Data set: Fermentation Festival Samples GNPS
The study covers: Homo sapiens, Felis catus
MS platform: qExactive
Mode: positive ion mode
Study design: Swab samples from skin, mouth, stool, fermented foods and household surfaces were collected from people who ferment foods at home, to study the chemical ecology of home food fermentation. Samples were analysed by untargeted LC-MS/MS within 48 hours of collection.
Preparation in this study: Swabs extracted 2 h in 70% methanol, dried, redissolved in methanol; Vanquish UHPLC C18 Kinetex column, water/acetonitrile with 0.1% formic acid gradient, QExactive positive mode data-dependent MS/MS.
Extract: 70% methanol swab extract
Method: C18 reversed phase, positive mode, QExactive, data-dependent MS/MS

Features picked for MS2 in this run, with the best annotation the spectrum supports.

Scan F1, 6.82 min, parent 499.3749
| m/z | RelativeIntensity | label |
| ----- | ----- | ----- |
| 107.0856 | 14 | C8H11+ |
| 109.1014 | 11 | C8H13+ |
| 135.1168 | 11 | C10H15+ |
| 149.1325 | 10 | C11H17+ |
| 159.1170 | 11 | C12H15+ |
| 175.1480 | 45 | C13H19+ |
| 189.1635 | 100 | C14H21+ |
| 191.1789 | 51 | C14H23+ |
| 203.1790 | 15 | C15H23+ |
| 217.1951 | 12 | C16H25+ |
| 379.3352 | 18 |  |
| 439.3542 | 12 |  |
| 481.3260 | 19 |  |
| 499.3769 | 29 | C32H51O4+ (precursor) |
Call: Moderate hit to Ursolic acid 3-acetate, CC(=O)OC1CCC2(C)C(CCC3(C)C2CC=C2C4C(C)C(C)CCC4(C(=O)O)CCC23C)C1(C)C; C32H50O4 as [M+H]+. The formula is firmer than the structure. The isomer Oleanolic acid 3-acetate (CC(=O)OC1CCC2(C)C(CCC3(C)C2CC=C2C4CC(C)(C)CCC4(C(=O)O)CCC23C)C1(C)C) fits about as well. (Prenol lipids)

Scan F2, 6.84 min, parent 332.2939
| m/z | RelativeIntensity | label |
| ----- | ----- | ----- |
| 105.0701 | 100 | C8H9+ |
| 122.0965 | 93 | C8H12N+ |
| 149.0596 | 24 |  |
| 332.2941 | 47 | C22H38NO+ (precursor) |
Call: Level 2: phenylethylamide 331 | C22H37NO | [M+H]+ | CCCCCCCCCCCCCC(=O)NCCc1ccccc1 Branching and double-bond position are not determined by this spectrum.

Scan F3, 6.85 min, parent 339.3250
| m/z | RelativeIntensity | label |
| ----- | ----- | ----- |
| 107.0857 | 55 | C8H11+ |
| 109.1014 | 68 | C8H13+ |
| 111.0806 | 29 |  |
| 111.1170 | 34 | C8H15+ |
| 121.1012 | 85 | C9H13+ |
| 123.1168 | 31 | C9H15+ |
| 125.0959 | 37 |  |
| 135.1167 | 100 | C10H15+ |
| 139.1115 | 46 |  |
| 149.1323 | 77 | C11H17+ |
| 153.1272 | 35 |  |
| 163.1478 | 46 | C12H19+ |
| 177.1635 | 40 | C13H21+ |
| 303.3036 | 34 |  |
Call: Level 3: C22H42O2 | [M+H]+ | FA 22:1 or isomer. Class: fatty acid.

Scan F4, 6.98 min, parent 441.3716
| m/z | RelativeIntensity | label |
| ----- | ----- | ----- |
| 107.0859 | 56 | C8H11+ |
| 109.1015 | 100 | C8H13+ |
| 121.1013 | 73 | C9H13+ |
| 123.1169 | 66 | C9H15+ |
| 133.1011 | 53 | C10H13+ |
| 135.1169 | 62 | C10H15+ |
| 137.1323 | 48 | C10H17+ |
| 147.1167 | 51 | C11H15+ |
| 161.1326 | 48 | C12H17+ |
| 203.1797 | 60 | C15H23+ |
| 217.1590 | 48 |  |
| 221.1899 | 81 |  |
| 423.3111 | 67 |  |
| 423.3600 | 63 | C30H47O+ (H2O lost) |
Call: Formula C30H52O4, ion [M+H-2H2O]+. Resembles Protopanaxatriol (CC(C)=CCCC(C)(O)C1CCC2(C)C1C(O)CC1C3(C)CCC(O)C(C)(C)C3C(O)CC12C) but not peak for peak; possibly an isomer. Class: Lipids and lipid-like molecules / Prenol lipids.

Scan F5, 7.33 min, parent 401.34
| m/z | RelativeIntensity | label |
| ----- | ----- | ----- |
| 107.0858 | 4 | C8H11+ |
| 109.1013 | 7 | C8H13+ |
| 133.1012 | 4 | C10H13+ |
| 135.1167 | 5 | C10H15+ |
| 145.1011 | 3 | C11H13+ |
| 147.1165 | 4 | C11H15+ |
| 157.1012 | 4 | C12H13+ |
| 159.1166 | 6 | C12H15+ |
| 173.1323 | 3 | C13H17+ |
| 175.1116 | 10 | C12H15O+ |
| 291.2676 | 23 |  |
| 365.3196 | 15 | C27H41+ (2 H2O lost) |
| 383.3300 | 26 | C27H43O+ (H2O lost) |
| 401.3407 | 100 | C27H45O2+ (precursor) |
Call: [M+H]+ of C27H44O2. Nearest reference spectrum 7-Oxocholesterol, CC(C)CCCC(C)C1CCC2C3C(=O)C=C4CC(O)CCC4(C)C3CCC12C; the fit is partial, so an isomer is as likely. (Lipids and lipid-like molecules / Steroids and steroid derivatives)

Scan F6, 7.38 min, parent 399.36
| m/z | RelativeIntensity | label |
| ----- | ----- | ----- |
| 133.1012 | 18 | C10H13+ |
| 135.1168 | 16 | C10H15+ |
| 145.1011 | 21 | C11H13+ |
| 147.1167 | 24 | C11H15+ |
| 159.1167 | 77 | C12H15+ |
| 161.1323 | 43 | C12H17+ |
| 173.1324 | 31 | C13H17+ |
| 177.1273 | 18 | C12H17O+ |
| 187.1480 | 16 | C14H19+ |
| 199.1479 | 21 | C15H19+ |
| 213.1635 | 23 | C16H21+ |
| 255.2103 | 22 | C19H27+ |
| 381.3511 | 100 | C28H45+ (H2O lost) |
| 399.3621 | 23 | C28H47O+ (precursor) |
Call: [M+H]+ of C28H46O. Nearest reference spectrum Brassicasterol, CC(C)C(C)C=CC(C)C1CCC2C3CC=C4CC(O)CCC4(C)C3CCC12C; the fit is partial, so an isomer is as likely. Class: Lipids and lipid-like molecules > Steroids and steroid derivatives.

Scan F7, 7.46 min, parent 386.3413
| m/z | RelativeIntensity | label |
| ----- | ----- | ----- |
| 105.0702 | 100 | C8H9+ |
| 122.0966 | 83 | C8H12N+ |
| 148.0758 | 7 | C9H10NO+ |
| 386.3414 | 37 | C26H44NO+ (precursor) |
Call: Lipid FA 18:1 amide of phenethylamine (C26H43NO, [M+H]+), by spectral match. Class: N-acyl amide.

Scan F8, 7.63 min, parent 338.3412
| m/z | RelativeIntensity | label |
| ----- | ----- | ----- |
| 100.0760 | 47 | C5H10NO+ |
| 107.0858 | 48 | C8H11+ |
| 109.1014 | 78 | C8H13+ |
| 111.0807 | 50 |  |
| 111.1170 | 80 | C8H15+ |
| 114.0915 | 58 | C6H12NO+ |
| 121.1012 | 76 | C9H13+ |
| 123.1168 | 46 | C9H15+ |
| 125.0961 | 44 | C8H13O+ |
| 135.1168 | 100 | C10H15+ |
| 149.1325 | 66 | C11H17+ |
| 303.3039 | 74 | C22H39+ (H2O + NH3 lost) |
| 321.3147 | 58 | C22H41O+ (NH3 lost) |
| 338.3410 | 77 | C22H44NO+ (precursor) |
Call: FA 22:1 amide, C22H43NO, [M+H]+ (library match). Belongs to fatty acid amide.
